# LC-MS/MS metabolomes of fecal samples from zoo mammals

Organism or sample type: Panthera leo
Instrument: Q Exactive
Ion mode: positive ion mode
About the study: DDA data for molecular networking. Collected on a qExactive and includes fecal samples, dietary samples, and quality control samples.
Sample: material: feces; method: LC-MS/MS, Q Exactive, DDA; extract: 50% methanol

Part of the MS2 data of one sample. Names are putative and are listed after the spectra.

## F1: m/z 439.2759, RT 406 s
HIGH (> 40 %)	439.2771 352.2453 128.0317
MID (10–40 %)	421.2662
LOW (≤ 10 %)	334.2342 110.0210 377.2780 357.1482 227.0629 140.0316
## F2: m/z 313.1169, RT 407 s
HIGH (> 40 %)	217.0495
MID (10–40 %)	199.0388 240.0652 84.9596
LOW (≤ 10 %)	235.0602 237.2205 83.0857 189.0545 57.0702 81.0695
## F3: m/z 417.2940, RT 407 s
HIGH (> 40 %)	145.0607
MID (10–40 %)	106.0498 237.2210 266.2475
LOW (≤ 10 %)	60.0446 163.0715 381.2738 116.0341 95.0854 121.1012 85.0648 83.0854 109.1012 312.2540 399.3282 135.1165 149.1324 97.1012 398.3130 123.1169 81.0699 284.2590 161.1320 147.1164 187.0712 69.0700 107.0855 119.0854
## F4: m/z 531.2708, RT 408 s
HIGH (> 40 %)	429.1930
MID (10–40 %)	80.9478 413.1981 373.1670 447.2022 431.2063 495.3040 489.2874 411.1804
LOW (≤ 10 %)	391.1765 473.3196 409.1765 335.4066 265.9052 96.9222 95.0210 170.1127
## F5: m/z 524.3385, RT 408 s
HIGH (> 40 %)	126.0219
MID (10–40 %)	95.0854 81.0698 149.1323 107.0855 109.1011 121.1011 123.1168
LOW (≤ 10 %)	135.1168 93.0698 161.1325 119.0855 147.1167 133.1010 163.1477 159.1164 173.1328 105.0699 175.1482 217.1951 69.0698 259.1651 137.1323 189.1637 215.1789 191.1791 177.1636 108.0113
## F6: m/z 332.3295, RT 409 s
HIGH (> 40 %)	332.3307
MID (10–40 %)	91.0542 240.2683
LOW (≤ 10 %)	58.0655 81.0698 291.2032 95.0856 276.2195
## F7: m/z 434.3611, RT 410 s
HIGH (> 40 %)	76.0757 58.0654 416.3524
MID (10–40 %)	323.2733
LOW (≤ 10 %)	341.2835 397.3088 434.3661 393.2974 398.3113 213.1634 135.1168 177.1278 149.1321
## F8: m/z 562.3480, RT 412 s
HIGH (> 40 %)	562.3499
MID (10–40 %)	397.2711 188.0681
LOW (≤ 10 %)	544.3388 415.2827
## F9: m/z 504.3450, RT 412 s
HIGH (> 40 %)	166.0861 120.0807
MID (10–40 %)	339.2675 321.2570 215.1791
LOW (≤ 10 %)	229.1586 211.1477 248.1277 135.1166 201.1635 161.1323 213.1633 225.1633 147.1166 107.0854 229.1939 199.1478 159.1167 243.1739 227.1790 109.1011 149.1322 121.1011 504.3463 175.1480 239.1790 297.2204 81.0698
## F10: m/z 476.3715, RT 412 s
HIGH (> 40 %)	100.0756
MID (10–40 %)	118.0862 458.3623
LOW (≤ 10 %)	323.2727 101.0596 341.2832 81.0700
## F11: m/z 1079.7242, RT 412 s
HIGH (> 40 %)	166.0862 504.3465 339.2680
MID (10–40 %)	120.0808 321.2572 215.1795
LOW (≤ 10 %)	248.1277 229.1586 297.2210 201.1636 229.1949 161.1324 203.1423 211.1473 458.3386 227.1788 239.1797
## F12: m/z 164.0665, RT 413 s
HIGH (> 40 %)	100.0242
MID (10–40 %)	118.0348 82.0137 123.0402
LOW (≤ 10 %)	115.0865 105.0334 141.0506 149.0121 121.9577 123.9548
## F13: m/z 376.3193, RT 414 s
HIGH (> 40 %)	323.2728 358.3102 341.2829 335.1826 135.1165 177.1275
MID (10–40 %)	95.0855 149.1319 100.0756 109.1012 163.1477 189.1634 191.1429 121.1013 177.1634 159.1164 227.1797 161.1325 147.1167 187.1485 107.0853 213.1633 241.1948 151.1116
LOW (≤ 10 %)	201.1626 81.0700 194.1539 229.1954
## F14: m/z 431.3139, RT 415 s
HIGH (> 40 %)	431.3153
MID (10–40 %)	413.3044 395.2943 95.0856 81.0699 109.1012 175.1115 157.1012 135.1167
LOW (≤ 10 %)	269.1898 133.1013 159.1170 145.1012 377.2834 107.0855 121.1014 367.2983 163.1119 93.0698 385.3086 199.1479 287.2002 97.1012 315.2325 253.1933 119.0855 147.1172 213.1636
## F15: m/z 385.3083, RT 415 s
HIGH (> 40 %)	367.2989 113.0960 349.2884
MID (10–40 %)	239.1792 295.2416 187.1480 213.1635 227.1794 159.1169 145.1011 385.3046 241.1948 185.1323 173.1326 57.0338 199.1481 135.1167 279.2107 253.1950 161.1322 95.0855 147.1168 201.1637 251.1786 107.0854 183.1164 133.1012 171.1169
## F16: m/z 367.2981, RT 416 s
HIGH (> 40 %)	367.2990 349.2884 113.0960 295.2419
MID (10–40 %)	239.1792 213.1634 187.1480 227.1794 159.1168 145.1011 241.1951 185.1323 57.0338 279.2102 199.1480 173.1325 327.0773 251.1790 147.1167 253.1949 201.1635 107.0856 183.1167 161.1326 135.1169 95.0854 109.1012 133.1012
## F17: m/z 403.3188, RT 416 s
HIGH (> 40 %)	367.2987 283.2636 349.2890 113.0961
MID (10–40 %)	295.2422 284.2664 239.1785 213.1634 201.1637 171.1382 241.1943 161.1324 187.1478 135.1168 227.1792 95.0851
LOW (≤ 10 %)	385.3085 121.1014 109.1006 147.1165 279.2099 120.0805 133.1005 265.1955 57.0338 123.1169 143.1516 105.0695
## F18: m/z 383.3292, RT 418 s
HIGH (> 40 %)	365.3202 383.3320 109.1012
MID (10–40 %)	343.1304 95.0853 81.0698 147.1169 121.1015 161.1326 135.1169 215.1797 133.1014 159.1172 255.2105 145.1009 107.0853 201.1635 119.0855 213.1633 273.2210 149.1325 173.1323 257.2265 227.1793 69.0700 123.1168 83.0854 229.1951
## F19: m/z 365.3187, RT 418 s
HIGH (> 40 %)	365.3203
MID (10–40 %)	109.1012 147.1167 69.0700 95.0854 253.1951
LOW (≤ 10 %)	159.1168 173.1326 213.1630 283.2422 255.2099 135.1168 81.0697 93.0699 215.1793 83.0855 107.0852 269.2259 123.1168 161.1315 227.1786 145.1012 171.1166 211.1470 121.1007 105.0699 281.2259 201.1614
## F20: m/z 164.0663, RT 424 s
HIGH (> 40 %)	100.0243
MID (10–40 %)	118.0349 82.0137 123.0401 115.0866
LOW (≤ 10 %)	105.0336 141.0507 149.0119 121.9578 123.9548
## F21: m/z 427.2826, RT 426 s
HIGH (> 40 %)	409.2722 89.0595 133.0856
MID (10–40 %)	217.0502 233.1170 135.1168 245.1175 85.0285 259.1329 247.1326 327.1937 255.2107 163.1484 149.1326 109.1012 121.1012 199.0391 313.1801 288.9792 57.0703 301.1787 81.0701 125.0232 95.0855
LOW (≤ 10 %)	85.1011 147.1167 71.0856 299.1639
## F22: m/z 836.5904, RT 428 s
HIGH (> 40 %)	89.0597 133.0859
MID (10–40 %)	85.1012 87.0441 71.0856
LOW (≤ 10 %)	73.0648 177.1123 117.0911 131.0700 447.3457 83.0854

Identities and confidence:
F1 (439.2759): Likely formula C21H40N2O6 ([M+Na]+, ion C21H40N2NaO6+). Class: Carboxylic acids and derivatives.
Annotated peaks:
110.0210 C3H5NNaO2+
128.0317 C3H7NNaO3+
227.0629 C7H12N2NaO5+
334.2342 C18H33NNaO3+
352.2453 C18H35NNaO4+ (C3H5NO2 lost)
377.2780 C20H38N2NaO3+ (CH2O3 lost)
421.2662 C21H38N2NaO5+ (H2O lost)
439.2771 C21H40N2NaO6+ precursor
Chance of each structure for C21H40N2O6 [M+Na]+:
CCCCCCCCCCCCCC(O)CC(=O)NCC(=O)NC(CO)C(=O)O (in silico): 0.07
CC(C)CCCCCCCCCCC(O)CC(=O)NCC(=O)NC(CO)C(=O)O (in silico): 0.05
other: 0.88
F2 (313.1169): Ion C17H17N2O4+; neutral C17H16N2O4, RDBE 11; structure open.
Annotated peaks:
199.0388 C12H7O3+
217.0495 C12H9O4+ (C5H8N2 lost)
240.0652 C14H10NO3+ (C3H7NO lost)
F3 (417.2940): Likely formula C21H40N2O6 ([M+H]+, ion C21H41N2O6+). Class: Carboxylic acids and derivatives. (p = 0.96).
Annotated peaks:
60.0446 C2H6NO+
83.0854 C6H11+
85.0648 C5H9O+
95.0854 C7H11+
97.1012 C7H13+
106.0498 C3H8NO3+
109.1012 C8H13+
116.0341 C4H6NO3+
121.1012 C9H13+
123.1169 C9H15+
135.1165 C10H15+
145.0607 C5H9N2O3+
149.1324 C11H17+
163.0715 C5H11N2O4+
237.2210 C16H29O+
266.2475 C17H32NO+
312.2540 C18H34NO3+
381.2738 C21H37N2O4+ (2 H2O lost)
Chance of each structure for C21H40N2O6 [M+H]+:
CCCCCCCCCCCCCC(O)CC(=O)NCC(=O)NC(CO)C(=O)O (in silico): 0.15
CC(C)CCCCCCCCCCC(O)CC(=O)NCC(=O)NC(CO)C(=O)O (in silico): 0.06
other: 0.79
F4 (531.2708): Not annotated.
F5 (524.3385): The ion is C29H50NO5S+.
Annotated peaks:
81.0698 C6H9+
93.0698 C7H9+
95.0854 C7H11+
107.0855 C8H11+
109.1011 C8H13+
119.0855 C9H11+
121.1011 C9H13+
123.1168 C9H15+
126.0219 C2H8NO3S+
133.1010 C10H13+
135.1168 C10H15+
147.1167 C11H15+
149.1323 C11H17+
159.1164 C12H15+
161.1325 C12H17+
163.1477 C12H19+
173.1328 C13H17+
F6 (332.3295): The ion is C23H42N+. Class: Benzene and substituted derivatives.
Annotated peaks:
58.0655 C3H8N+
91.0542 C7H7+
240.2683 C16H34N+ (C7H8 lost)
332.3307 C23H42N+ precursor
F7 (434.3611): Likely formula C27H47NO3 ([M+H]+, ion C27H48NO3+). Class: Steroids and steroid derivatives.
Annotated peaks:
58.0654 C3H8N+
76.0757 C3H10NO+
323.2733 C24H35+
341.2835 C24H37O+ (C3H11NO2 lost)
416.3524 C27H46NO2+ (H2O lost)
434.3661 C27H48NO3+ precursor
Chance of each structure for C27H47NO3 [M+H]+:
CC(CCC(=O)NCCCO)C1CCC2C3CCC4CC(O)CCC4(C)C3CCC12C: 0.43
other: 0.57
F8 (562.3480): [M+Na]+ of C33H49NO5: Phe-DCA, CC(CCC(=O)NC(Cc1ccccc1)C(=O)O)C1CCC2C3CCC4CC(O)CCC4(C)C3CC(O)C12C, or an isomer much like it. Class: Steroids and steroid derivatives. (p = 0.97).
Annotated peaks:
188.0681 C9H11NNaO2+
397.2711 C24H38NaO3+
544.3388 C33H47NNaO4+ (H2O lost)
562.3499 C33H49NNaO5+ precursor
Chance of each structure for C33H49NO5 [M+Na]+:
Phe-DCA, CC(CCC(=O)NC(Cc1ccccc1)C(=O)O)C1CCC2C3CCC4CC(O)CCC4(C)C3CC(O)C12C: 0.48
Phenylalanine conjugated chenodeoxycholic acid, CC(CCC(=O)NC(Cc1ccccc1)C(=O)O)C1CCC2C3C(O)CC4CC(O)CCC4(C)C3CCC12C: 0.06
CC(CCC(=O)NC(Cc1ccccc1)C(=O)O)C1CCC2C3C(O)CC4CCCCC4(C)C3CC(O)C12C (in silico): 0.04
other: 0.42
F9 (504.3450): The ion is C33H46NO3+.
Annotated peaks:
107.0854 C8H11+
109.1011 C8H13+
120.0807 C8H10N+
121.1011 C9H13+
135.1166 C10H15+
147.1166 C11H15+
149.1322 C11H17+
159.1167 C12H15+
161.1323 C12H17+
166.0861 C9H12NO2+
199.1478 C15H19+
201.1635 C15H21+
211.1477 C16H19+
213.1633 C16H21+
215.1791 C16H23+
225.1633 C17H21+
227.1790 C17H23+
229.1586 C16H21O+
243.1739 C17H23O+
248.1277 C14H18NO3+
321.2570 C24H33+
339.2675 C24H35O+
504.3463 C33H46NO3+ precursor
F10 (476.3715): The ion is C29H50NO4+. (p = 1.00).
Annotated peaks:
100.0756 C5H10NO+
101.0596 C5H9O2+
118.0862 C5H12NO2+
458.3623 C29H48NO3+ (H2O lost)
F11 (1079.7242): The ion is C66H99N2O10+. Class: Steroids and steroid derivatives.
Annotated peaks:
120.0808 C8H10N+
161.1324 C12H17+
166.0862 C9H12NO2+
201.1636 C15H21+
203.1423 C14H19O+
215.1795 C16H23+
229.1586 C16H21O+
229.1949 C17H25+
248.1277 C14H18NO3+
297.2210 C21H29O+
321.2572 C24H33+
339.2680 C24H35O+
504.3465 C33H46NO3+
Chance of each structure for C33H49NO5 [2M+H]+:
Phe-DCA, CC(CCC(=O)NC(Cc1ccccc1)C(=O)O)C1CCC2C3CCC4CC(O)CCC4(C)C3CC(O)C12C: 0.30
other: 0.70
F12 (164.0665): No confident match or formula.
F13 (376.3193): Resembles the [M+H]+ spectrum of Lithocholic acid (CC(CCC(=O)O)C1CCC2C3CCC4CC(O)CCC4(C)C3CCC12C, m/z 377.3050); the precursor differs by +HN -O. So [M+H]+ of C24H41NO2. The scaffold is a hypothesis.
Annotated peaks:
95.0855 C7H11+
107.0853 C8H11+
109.1012 C8H13+
121.1013 C9H13+
135.1165 C10H15+
147.1167 C11H15+
149.1319 C11H17+
151.1116 C10H15O+
159.1164 C12H15+
161.1325 C12H17+
163.1477 C12H19+
177.1275 C12H17O+
177.1634 C13H21+
187.1485 C14H19+
189.1634 C14H21+
194.1539 C12H20NO+
229.1954 C17H25+
323.2728 C24H35+ (2 H2O + NH3 lost)
341.2829 C24H37O+ (H2O + NH3 lost)
358.3102 C24H40NO+ (H2O lost)
F14 (431.3139): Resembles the [M+H]+ spectrum of 9-acetyl-17-hydroxy-10,14-dimethyl-20-oxahexacyclo[11.9.0.0<2,10>.0<4,9>.0<14, 19>.0<19,21>]docosane (CC(=O)C12CCCCC1CC1C3CC4OC45CC(O)CCC5(C)C3CCC12C, m/z 387.2894); the precursor differs by +C2H4O. Likely C27H42O4, observed as [M+H]+. The scaffold is a hypothesis.
Annotated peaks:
81.0699 C6H9+
93.0698 C7H9+
95.0856 C7H11+
107.0855 C8H11+
109.1012 C8H13+
119.0855 C9H11+
121.1014 C9H13+
133.1013 C10H13+
135.1167 C10H15+
145.1012 C11H13+
147.1172 C11H15+
157.1012 C12H13+
159.1170 C12H15+
163.1119 C11H15O+
175.1115 C12H15O+
199.1479 C15H19+
213.1636 C16H21+
269.1898 C19H25O+
377.2834 C27H37O+ (3 H2O lost)
395.2943 C27H39O2+ (2 H2O lost)
413.3044 C27H41O3+ (H2O lost)
431.3153 C27H43O4+ precursor
F15 (385.3083): The ion is C26H41O2+. Class: Steroids and steroid derivatives.
Annotated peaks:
57.0338 C3H5O+
95.0855 C7H11+
107.0854 C8H11+
113.0960 C7H13O+
133.1012 C10H13+
135.1167 C10H15+
145.1011 C11H13+
147.1168 C11H15+
159.1169 C12H15+
161.1322 C12H17+
171.1169 C13H15+
173.1326 C13H17+
183.1164 C14H15+
185.1323 C14H17+
187.1480 C14H19+
199.1481 C15H19+
201.1637 C15H21+
213.1635 C16H21+
227.1794 C17H23+
239.1792 C18H23+
241.1948 C18H25+
253.1950 C19H25+
295.2416 C22H31+ (C4H10O2 lost)
349.2884 C26H37+ (2 H2O lost)
367.2989 C26H39O+ (H2O lost)
F16 (367.2981): The ion is C26H39O+. Class: Steroids and steroid derivatives. (p = 1.00) Possibly an in-source product of F15.
Annotated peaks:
57.0338 C3H5O+
95.0854 C7H11+
107.0856 C8H11+
109.1012 C8H13+
113.0960 C7H13O+
133.1012 C10H13+
135.1169 C10H15+
145.1011 C11H13+
147.1167 C11H15+
159.1168 C12H15+
161.1326 C12H17+
173.1325 C13H17+
183.1167 C14H15+
185.1323 C14H17+
187.1480 C14H19+
199.1480 C15H19+
201.1635 C15H21+
213.1634 C16H21+
227.1794 C17H23+
239.1792 C18H23+
241.1951 C18H25+
251.1790 C19H23+
253.1949 C19H25+
279.2102 C21H27+ (C5H12O lost)
295.2419 C22H31+ (C4H8O lost)
349.2884 C26H37+ (H2O lost)
367.2990 C26H39O+ precursor
F17 (403.3188): The ion is C26H43O3+. Class: Steroids and steroid derivatives.
Annotated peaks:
57.0338 C3H5O+
95.0851 C7H11+
105.0695 C8H9+
109.1006 C8H13+
113.0961 C7H13O+
121.1014 C9H13+
123.1169 C9H15+
133.1005 C10H13+
135.1168 C10H15+
147.1165 C11H15+
161.1324 C12H17+
171.1382 C10H19O2+
187.1478 C14H19+
201.1637 C15H21+
213.1634 C16H21+
227.1792 C17H23+
241.1943 C18H25+
283.2636 C18H35O2+
349.2890 C26H37+ (3 H2O lost)
367.2987 C26H39O+ (2 H2O lost)
F18 (383.3292): The ion is C27H43O+. Class: Steroids and steroid derivatives.
Annotated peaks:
69.0700 C5H9+
81.0698 C6H9+
83.0854 C6H11+
95.0853 C7H11+
107.0853 C8H11+
109.1012 C8H13+
119.0855 C9H11+
121.1015 C9H13+
123.1168 C9H15+
133.1014 C10H13+
135.1169 C10H15+
145.1009 C11H13+
147.1169 C11H15+
149.1325 C11H17+
159.1172 C12H15+
161.1326 C12H17+
173.1323 C13H17+
201.1635 C15H21+
213.1633 C16H21+
215.1797 C16H23+
227.1793 C17H23+
229.1951 C17H25+
255.2105 C19H27+
257.2265 C19H29+
273.2210 C19H29O+
365.3202 C27H41+ (H2O lost)
383.3320 C27H43O+ precursor
F19 (365.3187): The ion is C27H41+. Class: Steroids and steroid derivatives. (p = 0.99).
Annotated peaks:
69.0700 C5H9+
81.0697 C6H9+
83.0855 C6H11+
93.0699 C7H9+
95.0854 C7H11+
105.0699 C8H9+
107.0852 C8H11+
109.1012 C8H13+
121.1007 C9H13+
123.1168 C9H15+
135.1168 C10H15+
145.1012 C11H13+
147.1167 C11H15+
159.1168 C12H15+
161.1315 C12H17+
171.1166 C13H15+
173.1326 C13H17+
211.1470 C16H19+
213.1630 C16H21+
215.1793 C16H23+
227.1786 C17H23+
253.1951 C19H25+
255.2099 C19H27+
269.2259 C20H29+ (C7H12 lost)
281.2259 C21H29+ (C6H12 lost)
283.2422 C21H31+ (C6H10 lost)
365.3203 C27H41+ precursor
F20 (164.0663): Not annotated.
F21 (427.2826): The ion is C27H39O4+. (p = 0.95).
Annotated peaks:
57.0703 C4H9+
71.0856 C5H11+
81.0701 C6H9+
85.0285 C4H5O2+
85.1011 C6H13+
95.0855 C7H11+
109.1012 C8H13+
121.1012 C9H13+
125.0232 C6H5O3+
135.1168 C10H15+
147.1167 C11H15+
149.1326 C11H17+
163.1484 C12H19+
199.0391 C12H7O3+
217.0502 C12H9O4+
233.1170 C14H17O3+
245.1175 C15H17O3+
247.1326 C15H19O3+
255.2107 C19H27+
259.1329 C16H19O3+
299.1639 C19H23O3+
301.1787 C19H25O3+
313.1801 C20H25O3+
409.2722 C27H37O3+ (H2O lost)
F22 (836.5904): Likely formula C40H82O16 ([M+NH4]+, ion C40H86NO16+). Class: Organooxygen compounds. (p = 0.91).
Annotated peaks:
71.0856 C5H11+
73.0648 C4H9O+
85.1012 C6H13+
87.0441 C4H7O2+
89.0597 C4H9O2+
117.0911 C6H13O2+
133.0859 C6H13O3+
177.1123 C8H17O4+
Chance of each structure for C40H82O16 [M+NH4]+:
CCCCCCCCCCOCCOCCOCCOCCOCCOCCOCCOCCOCCOCCOCCOCCOCCOCCOCCO: 0.48
other: 0.52
